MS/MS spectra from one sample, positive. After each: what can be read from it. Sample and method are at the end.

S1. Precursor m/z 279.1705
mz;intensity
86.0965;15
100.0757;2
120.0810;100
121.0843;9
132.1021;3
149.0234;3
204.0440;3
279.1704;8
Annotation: H-Phe-Leu-OH, C15H22N2O3, [M+H]+, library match (level 2). SMILES CC(C)CC(NC(=O)C(N)Cc1ccccc1)C(=O)O The isomer Phenylalanylisoleucine (CCC(C)C(NC(=O)C(N)Cc1ccccc1)C(=O)O) fits about as well. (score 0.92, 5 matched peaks). Eluted at 154 s.
Peak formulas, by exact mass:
279.1704 C15H23N2O3+ precursor
132.1021 C6H14NO2+
120.0810 C8H10N+
86.0965 C5H12N+

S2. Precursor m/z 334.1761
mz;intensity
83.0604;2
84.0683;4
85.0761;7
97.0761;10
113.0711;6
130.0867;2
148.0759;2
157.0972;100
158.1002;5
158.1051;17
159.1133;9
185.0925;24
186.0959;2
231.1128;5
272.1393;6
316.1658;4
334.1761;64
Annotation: The ion is C17H24N3O4+. Eluted at 119 s.
Peak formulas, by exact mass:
334.1761 C17H24N3O4+ precursor
272.1393 C15H18N3O2+
231.1128 C13H15N2O2+
185.0925 C8H13N2O3+
159.1133 C7H15N2O2+
157.0972 C7H13N2O2+
113.0711 C5H9N2O+
97.0761 C5H9N2+
85.0761 C4H9N2+

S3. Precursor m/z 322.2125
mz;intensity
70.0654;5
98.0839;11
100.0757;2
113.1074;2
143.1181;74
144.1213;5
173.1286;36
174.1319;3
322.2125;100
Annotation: [M+H]+ of O-Desarylranolazine (C17H27N3O3); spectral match. Cc1cccc(C)c1NC(=O)CN1CCN(CC(O)CO)CC1. Eluted at 82 s.
Peak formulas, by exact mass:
322.2125 C17H28N3O3+ precursor
173.1286 C8H17N2O2+ (*CN1CCN(CC(O)CO)CC1)
143.1181 C7H15N2O+
113.1074 C6H13N2+
100.0757 C5H10NO+
70.0654 C4H8N+

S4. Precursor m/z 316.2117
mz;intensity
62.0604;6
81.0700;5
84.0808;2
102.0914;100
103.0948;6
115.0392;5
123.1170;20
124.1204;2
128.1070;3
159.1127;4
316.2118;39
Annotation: C16H30NO5+; most likely C16H29NO5 as [M+H]+. No structure assigned. Eluted at 124 s.
Peak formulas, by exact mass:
316.2118 C16H30NO5+ precursor
123.1170 C9H15+
115.0392 C5H7O3+
102.0914 C5H12NO+
81.0700 C6H9+
62.0604 C2H8NO+
Candidates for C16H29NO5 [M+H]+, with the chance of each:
COC(=O)CCC(=O)OCCN1C(C)(C)CC(O)CC1(C)C (0.11)
CC1(C)CC(OC(=O)CCCC(=O)O)CC(C)(C)N1CCO (in silico) (0.03)
COC(=O)CCC(=O)OC1CC(C)(C)N(CCO)C(C)(C)C1 (in silico) (0.03)
something else (0.83)

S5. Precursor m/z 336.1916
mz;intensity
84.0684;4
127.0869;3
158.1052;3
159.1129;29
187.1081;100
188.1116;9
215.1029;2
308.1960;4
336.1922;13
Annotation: C17H26N3O4+; most likely C17H25N3O4 as [M+H]+. No structure assigned. Eluted at 66 s.
Peak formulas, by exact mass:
336.1922 C17H26N3O4+ precursor
187.1081 C8H15N2O3+
159.1129 C7H15N2O2+

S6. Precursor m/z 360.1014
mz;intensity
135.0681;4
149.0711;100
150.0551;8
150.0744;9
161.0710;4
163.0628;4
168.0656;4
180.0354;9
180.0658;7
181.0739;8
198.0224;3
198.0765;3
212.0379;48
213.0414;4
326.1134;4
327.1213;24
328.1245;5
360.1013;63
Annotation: Level 2: Omeprazole sulfide 5-carboxylic acid | C17H17N3O4S | [M+H]+ | COc1ccc2[nH]c(SCc3ncc(C(=O)O)c(OC)c3C)nc2c1. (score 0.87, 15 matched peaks). Eluted at 157 s.
Peak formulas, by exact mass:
360.1013 C17H18N3O4S+ precursor
327.1213 C17H17N3O4+•
326.1134 C17H16N3O4+
212.0379 C9H10NO3S+ (*SCc1ncc(C(=O)O)c(OC)c1C)
180.0658 C9H10NO3+ (*Cc1ncc(C(=O)O)c(OC)c1C)
161.0710 C9H9N2O+
150.0551 C8H8NO2+
149.0711 C8H9N2O+ (*c1nc2cc(OC)ccc2[nH]1)

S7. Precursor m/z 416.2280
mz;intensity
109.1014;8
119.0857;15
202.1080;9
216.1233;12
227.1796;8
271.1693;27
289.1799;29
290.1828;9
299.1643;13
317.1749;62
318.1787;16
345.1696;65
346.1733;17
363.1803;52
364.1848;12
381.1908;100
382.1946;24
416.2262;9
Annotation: C20H34NO8+; most likely C20H30O8 as [M+NH4]+. No structure assigned. Eluted at 153 s.
Peak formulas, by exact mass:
416.2262 C20H34NO8+ precursor
381.1908 C20H29O7+
363.1803 C20H27O6+
345.1696 C20H25O5+
317.1749 C19H25O4+
299.1643 C19H23O3+
289.1799 C18H25O3+
271.1693 C18H23O2+
227.1796 C17H23+
216.1233 C10H18NO4+
202.1080 C9H16NO4+
119.0857 C9H11+
109.1014 C8H13+

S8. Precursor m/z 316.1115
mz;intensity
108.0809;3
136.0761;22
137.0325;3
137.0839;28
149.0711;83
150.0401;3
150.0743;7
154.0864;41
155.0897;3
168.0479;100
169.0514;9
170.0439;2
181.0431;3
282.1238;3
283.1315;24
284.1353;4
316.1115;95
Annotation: [M+H]+ of Omeprazole 4-desmethylthioether (C16H17N3O2S); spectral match. COc1ccc2[nH]c(SCc3[nH]cc(C)c(=O)c3C)nc2c1. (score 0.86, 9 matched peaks). Eluted at 159 s.
Peak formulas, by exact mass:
316.1115 C16H18N3O2S+ precursor
283.1315 C16H17N3O2+•
282.1238 C16H16N3O2+
181.0431 C8H9N2OS+ (*Sc1nc2cc(OC)ccc2[nH]1)
168.0479 C8H10NOS+ (*SCc1[nH]cc(C)c(=O)c1C)
149.0711 C8H9N2O+ (*c1nc2cc(OC)ccc2[nH]1)
137.0839 C8H11NO+•
136.0761 C8H10NO+ (*Cc1[nH]cc(C)c(=O)c1C)
108.0809 C7H10N+

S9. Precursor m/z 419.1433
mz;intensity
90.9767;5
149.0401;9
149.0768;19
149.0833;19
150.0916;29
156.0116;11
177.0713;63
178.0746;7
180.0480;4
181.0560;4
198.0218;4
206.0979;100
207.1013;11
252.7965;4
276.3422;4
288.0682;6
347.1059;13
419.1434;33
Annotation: Unknown. Eluted at 157 s.

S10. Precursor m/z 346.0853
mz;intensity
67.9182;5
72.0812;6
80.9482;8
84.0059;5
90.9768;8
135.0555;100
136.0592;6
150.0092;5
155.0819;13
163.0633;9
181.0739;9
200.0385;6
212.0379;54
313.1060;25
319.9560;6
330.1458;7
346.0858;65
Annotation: C16H16N3O4S+; most likely C16H15N3O4S as [M+H]+. No structure assigned. Likely class: Benzimidazoles. Eluted at 124 s.
Peak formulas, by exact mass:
346.0858 C16H16N3O4S+ precursor
313.1060 C16H15N3O4+•
212.0379 C9H10NO3S+
200.0385 C8H10NO3S+
155.0819 C7H11N2O2+
135.0555 C7H7N2O+
72.0812 C4H10N+
Candidates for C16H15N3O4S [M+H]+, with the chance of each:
COc1c(C(=O)O)cnc(CSc2nc3ccc(O)cc3[nH]2)c1C (in silico) (0.19)
something else (0.81)

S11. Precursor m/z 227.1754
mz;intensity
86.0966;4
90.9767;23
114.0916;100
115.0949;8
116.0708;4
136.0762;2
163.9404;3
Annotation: The ion is C12H23N2O2+. Eluted at 62 s.
Peak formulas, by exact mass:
116.0708 C5H10NO2+
114.0916 C6H12NO+

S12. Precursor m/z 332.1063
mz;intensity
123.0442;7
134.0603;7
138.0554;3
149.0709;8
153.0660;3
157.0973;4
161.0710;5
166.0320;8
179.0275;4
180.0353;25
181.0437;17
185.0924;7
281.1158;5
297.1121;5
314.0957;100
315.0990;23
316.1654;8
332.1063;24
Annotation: C16H18N3O3S+; most likely C16H17N3O3S as [M+H]+. No structure assigned. Eluted at 143 s.
Peak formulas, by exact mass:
332.1063 C16H18N3O3S+ precursor
314.0957 C16H16N3O2S+
185.0924 C8H13N2O3+
181.0437 C8H9N2OS+
180.0353 C8H8N2OS+•
166.0320 C8H8NOS+
161.0710 C9H9N2O+
157.0973 C7H13N2O2+
149.0709 C8H9N2O+
134.0603 C8H8NO+
123.0442 C7H7O2+
Candidates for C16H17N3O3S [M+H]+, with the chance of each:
COc1ccc2nc(SCc3[nH]cc(C)c(=O)c3CO)[nH]c2c1 (in silico) (0.16)
COc1ccc2nc(S(=O)Cc3[nH]cc(C)c(=O)c3C)[nH]c2c1 (0.05)
something else (0.79)

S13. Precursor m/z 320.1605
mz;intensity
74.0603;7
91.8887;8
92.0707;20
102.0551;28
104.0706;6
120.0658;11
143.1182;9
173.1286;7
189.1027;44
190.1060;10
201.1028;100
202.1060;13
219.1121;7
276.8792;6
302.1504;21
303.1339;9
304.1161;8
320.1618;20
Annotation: Best ion formula, uncertain: C16H22N3O4+. Eluted at 134 s.
Peak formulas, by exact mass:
320.1618 C16H22N3O4+ precursor
303.1339 C16H19N2O4+
302.1504 C16H20N3O3+
201.1028 C12H13N2O+
189.1027 C11H13N2O+
173.1286 C8H17N2O2+
143.1182 C7H15N2O+
120.0658 C4H10NO3+
104.0706 C4H10NO2+
102.0551 C4H8NO2+
92.0707 C3H10NO2+
74.0603 C3H8NO+

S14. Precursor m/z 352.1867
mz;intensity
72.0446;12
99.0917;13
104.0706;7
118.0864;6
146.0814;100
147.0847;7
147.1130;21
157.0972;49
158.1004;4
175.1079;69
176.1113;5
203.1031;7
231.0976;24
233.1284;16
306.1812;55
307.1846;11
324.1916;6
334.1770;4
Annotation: C17H26N3O5+; most likely C17H25N3O5 as [M+H]+. No structure assigned. Eluted at 142 s.
Peak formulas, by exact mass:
334.1770 C17H24N3O4+
324.1916 C16H26N3O4+
306.1812 C16H24N3O3+
233.1284 C13H17N2O2+
231.0976 C9H15N2O5+
203.1031 C8H15N2O4+
175.1079 C7H15N2O3+
157.0972 C7H13N2O2+
147.1130 C6H15N2O2+
146.0814 C6H12NO3+
118.0864 C5H12NO2+
104.0706 C4H10NO2+
99.0917 C5H11N2+
72.0446 C3H6NO+

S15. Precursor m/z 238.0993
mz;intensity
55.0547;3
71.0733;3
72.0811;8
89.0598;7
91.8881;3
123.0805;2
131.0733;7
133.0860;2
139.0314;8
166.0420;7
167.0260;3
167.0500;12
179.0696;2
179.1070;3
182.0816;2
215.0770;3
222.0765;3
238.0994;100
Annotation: The ion is C13H17ClNO+. Eluted at 159 s.
Peak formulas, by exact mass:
238.0994 C13H17ClNO+ precursor
167.0500 C9H10ClN+•
167.0260 C9H8ClO+
166.0420 C9H9ClN+
139.0314 C8H8Cl+
131.0733 C9H9N+•
123.0805 C8H11O+
72.0811 C4H10N+
55.0547 C4H7+
Candidates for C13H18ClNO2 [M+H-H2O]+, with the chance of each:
hydroxybupropion, CC(NC(C)(C)CO)C(=O)c1cccc(Cl)c1 (0.30)
Radafaxine, CC1NC(C)(C)COC1(O)c1cccc(Cl)c1 (0.30)
something else (0.40)

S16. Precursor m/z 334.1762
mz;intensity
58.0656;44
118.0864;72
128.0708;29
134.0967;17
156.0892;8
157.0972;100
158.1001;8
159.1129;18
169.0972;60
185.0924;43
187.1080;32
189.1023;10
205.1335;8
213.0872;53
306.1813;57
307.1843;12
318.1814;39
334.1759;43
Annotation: Best ion formula, uncertain: C17H24N3O4+. Eluted at 147 s.
Peak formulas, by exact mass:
334.1759 C17H24N3O4+ precursor
306.1813 C16H24N3O3+
213.0872 C9H13N2O4+
205.1335 C12H17N2O+
189.1023 C11H13N2O+
187.1080 C8H15N2O3+
185.0924 C8H13N2O3+
169.0972 C8H13N2O2+
159.1129 C7H15N2O2+
157.0972 C7H13N2O2+
134.0967 C9H12N+
128.0708 C6H10NO2+
118.0864 C5H12NO2+
58.0656 C3H8N+

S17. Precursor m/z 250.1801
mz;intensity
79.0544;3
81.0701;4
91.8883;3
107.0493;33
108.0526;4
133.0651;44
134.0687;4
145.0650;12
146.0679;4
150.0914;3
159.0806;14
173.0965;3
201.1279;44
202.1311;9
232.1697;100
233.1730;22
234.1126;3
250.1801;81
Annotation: Level 2: N,O-Didesvenlafaxine | C15H23NO2 | [M+H]+ | c1cc(C(CNC)C2(O)CCCCC2)ccc1O. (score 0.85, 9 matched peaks). Eluted at 146 s.
Peak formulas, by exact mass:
250.1801 C15H24NO2+ precursor
232.1697 C15H22NO+
201.1279 C14H17O+
173.0965 C12H13O+
150.0914 C9H12NO+
133.0651 C9H9O+
107.0493 C7H7O+
81.0701 C6H9+

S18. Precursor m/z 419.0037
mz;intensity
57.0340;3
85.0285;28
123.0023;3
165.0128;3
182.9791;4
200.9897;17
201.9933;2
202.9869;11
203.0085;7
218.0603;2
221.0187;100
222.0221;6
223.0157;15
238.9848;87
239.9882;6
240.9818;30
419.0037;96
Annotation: Formula C12H19Cl3O8, ion [M+Na]+. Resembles Sucralose (OCC1OC(OC2(CCl)OC(CCl)C(O)C2O)C(O)C(O)C1Cl) but not peak for peak; possibly an isomer. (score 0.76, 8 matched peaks). Eluted at 144 s.
Peak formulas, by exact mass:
419.0037 C12H19Cl3NaO8+ precursor
238.9848 C6H10Cl2NaO4+
221.0187 C6H11ClNaO5+
203.0085 C6H9ClNaO4+
85.0285 C4H5O2+

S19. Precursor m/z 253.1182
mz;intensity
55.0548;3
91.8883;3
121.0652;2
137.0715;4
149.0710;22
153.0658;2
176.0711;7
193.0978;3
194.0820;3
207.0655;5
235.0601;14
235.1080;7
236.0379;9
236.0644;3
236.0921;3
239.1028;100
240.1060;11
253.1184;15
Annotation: C12H17N2O4+; most likely C12H16N2O4 as [M+H]+. No structure assigned. Eluted at 157 s.
Peak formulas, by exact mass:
253.1184 C12H17N2O4+ precursor
239.1028 C11H15N2O4+
235.1080 C12H15N2O3+
207.0655 C11H11O4+
176.0711 C10H10NO2+
149.0710 C8H9N2O+
137.0715 C7H9N2O+

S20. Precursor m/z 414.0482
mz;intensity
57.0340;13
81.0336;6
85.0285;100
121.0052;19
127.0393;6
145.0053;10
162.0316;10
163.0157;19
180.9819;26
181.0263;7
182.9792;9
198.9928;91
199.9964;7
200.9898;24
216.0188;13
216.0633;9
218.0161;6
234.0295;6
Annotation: [M+NH4]+ of C12H19Cl3O8. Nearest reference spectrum Sucralose, OCC1OC(OC2(CCl)OC(CCl)C(O)C2O)C(O)C(O)C1Cl; the fit is partial, so an isomer is as likely. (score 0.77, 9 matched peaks). Eluted at 145 s.
Peak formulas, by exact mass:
198.9928 C6H9Cl2O3+
180.9819 C6H7Cl2O2+
163.0157 C6H8ClO3+
162.0316 C6H9ClNO2+
145.0053 C6H6ClO2+
127.0393 C6H7O3+
121.0052 C4H6ClO2+
85.0285 C4H5O2+

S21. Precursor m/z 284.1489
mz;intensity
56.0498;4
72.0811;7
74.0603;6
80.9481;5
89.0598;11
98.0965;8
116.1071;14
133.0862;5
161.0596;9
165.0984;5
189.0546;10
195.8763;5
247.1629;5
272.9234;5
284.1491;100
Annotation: C14H22NO5+; most likely C14H21NO5 as [M+H]+. No structure assigned. Eluted at 110 s.
Peak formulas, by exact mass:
284.1491 C14H22NO5+ precursor
189.0546 C11H9O3+
133.0862 C6H13O3+
116.1071 C6H14NO+
98.0965 C6H12N+
89.0598 C4H9O2+
74.0603 C3H8NO+
72.0811 C4H10N+
56.0498 C3H6N+
Candidates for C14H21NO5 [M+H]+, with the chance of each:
CC(C)NCC(O)COc1ccc(O)cc1CC(=O)O (in silico) (0.06)
CC(C)NCC(O)COc1ccc(CC(=O)O)cc1O (0.04)
something else (0.90)

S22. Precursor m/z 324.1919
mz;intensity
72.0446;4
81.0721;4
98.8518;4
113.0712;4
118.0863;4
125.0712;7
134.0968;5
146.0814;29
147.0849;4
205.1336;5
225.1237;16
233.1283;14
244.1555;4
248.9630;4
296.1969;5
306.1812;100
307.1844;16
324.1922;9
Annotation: Best ion formula, uncertain: C16H26N3O4+. Eluted at 71 s.
Peak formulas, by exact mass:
324.1922 C16H26N3O4+ precursor
306.1812 C16H24N3O3+
296.1969 C15H26N3O3+
244.1555 C12H22NO4+
233.1283 C13H17N2O2+
225.1237 C11H17N2O3+
205.1336 C12H17N2O+
146.0814 C6H12NO3+
134.0968 C9H12N+
125.0712 C6H9N2O+
118.0863 C5H12NO2+

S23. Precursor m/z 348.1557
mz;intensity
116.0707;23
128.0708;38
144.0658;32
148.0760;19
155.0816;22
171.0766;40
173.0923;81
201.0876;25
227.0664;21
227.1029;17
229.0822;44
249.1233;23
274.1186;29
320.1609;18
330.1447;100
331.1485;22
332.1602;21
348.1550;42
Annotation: Best ion formula, uncertain: C17H22N3O5+. Eluted at 146 s.
Peak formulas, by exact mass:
348.1550 C17H22N3O5+ precursor
330.1447 C17H20N3O4+
320.1609 C16H22N3O4+
274.1186 C14H16N3O3+
249.1233 C13H17N2O3+
229.0822 C9H13N2O5+
227.1029 C10H15N2O4+
227.0664 C9H11N2O5+
201.0876 C8H13N2O4+
173.0923 C7H13N2O3+
171.0766 C7H11N2O3+
155.0816 C7H11N2O2+
148.0760 C9H10NO+
144.0658 C6H10NO3+
128.0708 C6H10NO2+
116.0707 C5H10NO2+

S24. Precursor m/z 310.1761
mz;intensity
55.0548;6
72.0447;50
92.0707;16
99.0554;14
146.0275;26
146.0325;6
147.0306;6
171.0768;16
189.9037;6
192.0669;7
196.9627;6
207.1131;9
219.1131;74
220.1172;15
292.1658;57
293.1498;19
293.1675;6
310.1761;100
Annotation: The ion is C15H24N3O4+. Eluted at 121 s.
Peak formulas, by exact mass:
310.1761 C15H24N3O4+ precursor
293.1498 C15H21N2O4+
292.1658 C15H22N3O3+
219.1131 C12H15N2O2+
207.1131 C11H15N2O2+
171.0768 C7H11N2O3+
99.0554 C4H7N2O+
92.0707 C3H10NO2+
72.0447 C3H6NO+
55.0548 C4H7+

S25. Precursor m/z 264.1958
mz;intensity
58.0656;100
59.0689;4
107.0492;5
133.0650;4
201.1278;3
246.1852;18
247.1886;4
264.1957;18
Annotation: [M+H]+ of Desvenlafaxine (C16H25NO2); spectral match. C(CN(C)C)(c1ccc(O)cc1)C1(O)CCCCC1. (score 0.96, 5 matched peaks). Eluted at 149 s.
Peak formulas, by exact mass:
264.1957 C16H26NO2+ precursor
246.1852 C16H24NO+
201.1278 C14H17O+
133.0650 C9H9O+
107.0492 C7H7O+
58.0656 C3H8N+ dimethyliminium

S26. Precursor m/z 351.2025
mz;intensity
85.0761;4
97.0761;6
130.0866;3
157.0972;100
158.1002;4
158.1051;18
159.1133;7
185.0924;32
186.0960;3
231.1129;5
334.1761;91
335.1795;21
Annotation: C17H27N4O4+; most likely C17H23N3O4 as [M+NH4]+. No structure assigned. Eluted at 113 s.
Peak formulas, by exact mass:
334.1761 C17H24N3O4+
231.1129 C13H15N2O2+
185.0924 C8H13N2O3+
159.1133 C7H15N2O2+
157.0972 C7H13N2O2+
97.0761 C5H9N2+
85.0761 C4H9N2+

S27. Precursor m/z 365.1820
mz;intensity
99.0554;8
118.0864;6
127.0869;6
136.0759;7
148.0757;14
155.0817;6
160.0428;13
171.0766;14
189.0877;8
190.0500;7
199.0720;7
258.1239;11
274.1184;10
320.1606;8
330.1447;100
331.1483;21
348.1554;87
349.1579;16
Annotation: C17H25N4O5+; most likely C17H21N3O5 as [M+NH4]+. No structure assigned. Eluted at 144 s.
Peak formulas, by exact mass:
348.1554 C17H22N3O5+
330.1447 C17H20N3O4+
320.1606 C16H22N3O4+
274.1184 C14H16N3O3+
258.1239 C14H16N3O2+
199.0720 C8H11N2O4+
190.0500 C10H8NO3+
189.0877 C7H13N2O4+
171.0766 C7H11N2O3+
155.0817 C7H11N2O2+
148.0757 C9H10NO+
136.0759 C8H10NO+
127.0869 C6H11N2O+
118.0864 C5H12NO2+
99.0554 C4H7N2O+

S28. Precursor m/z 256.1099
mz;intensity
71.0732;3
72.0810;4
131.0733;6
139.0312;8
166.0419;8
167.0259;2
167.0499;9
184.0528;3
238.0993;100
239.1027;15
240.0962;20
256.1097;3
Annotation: Formula C13H18ClNO2, ion [M+H]+. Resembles Radafaxine (CC1NC(C)(C)COC1(O)c1cccc(Cl)c1) but not peak for peak; possibly an isomer. The isomer hydroxybupropion (CC(NC(C)(C)CO)C(=O)c1cccc(Cl)c1) fits about as well. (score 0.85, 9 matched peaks). Eluted at 158 s.
Peak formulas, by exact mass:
256.1097 C13H19ClNO2+ precursor
238.0993 C13H17ClNO+
184.0528 C9H11ClNO+
167.0259 C9H8ClO+
166.0419 C9H9ClN+
139.0312 C8H8Cl+
72.0810 C4H10N+

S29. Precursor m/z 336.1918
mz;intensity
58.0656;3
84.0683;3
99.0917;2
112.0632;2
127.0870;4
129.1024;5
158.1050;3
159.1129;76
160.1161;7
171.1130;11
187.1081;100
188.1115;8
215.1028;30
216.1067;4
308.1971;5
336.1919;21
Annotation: C17H26N3O4+; most likely C17H25N3O4 as [M+H]+. No structure assigned. Eluted at 88 s.
Peak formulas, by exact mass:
336.1919 C17H26N3O4+ precursor
308.1971 C16H26N3O3+
215.1028 C9H15N2O4+
187.1081 C8H15N2O3+
171.1130 C8H15N2O2+
159.1129 C7H15N2O2+
129.1024 C6H13N2O+
127.0870 C6H11N2O+

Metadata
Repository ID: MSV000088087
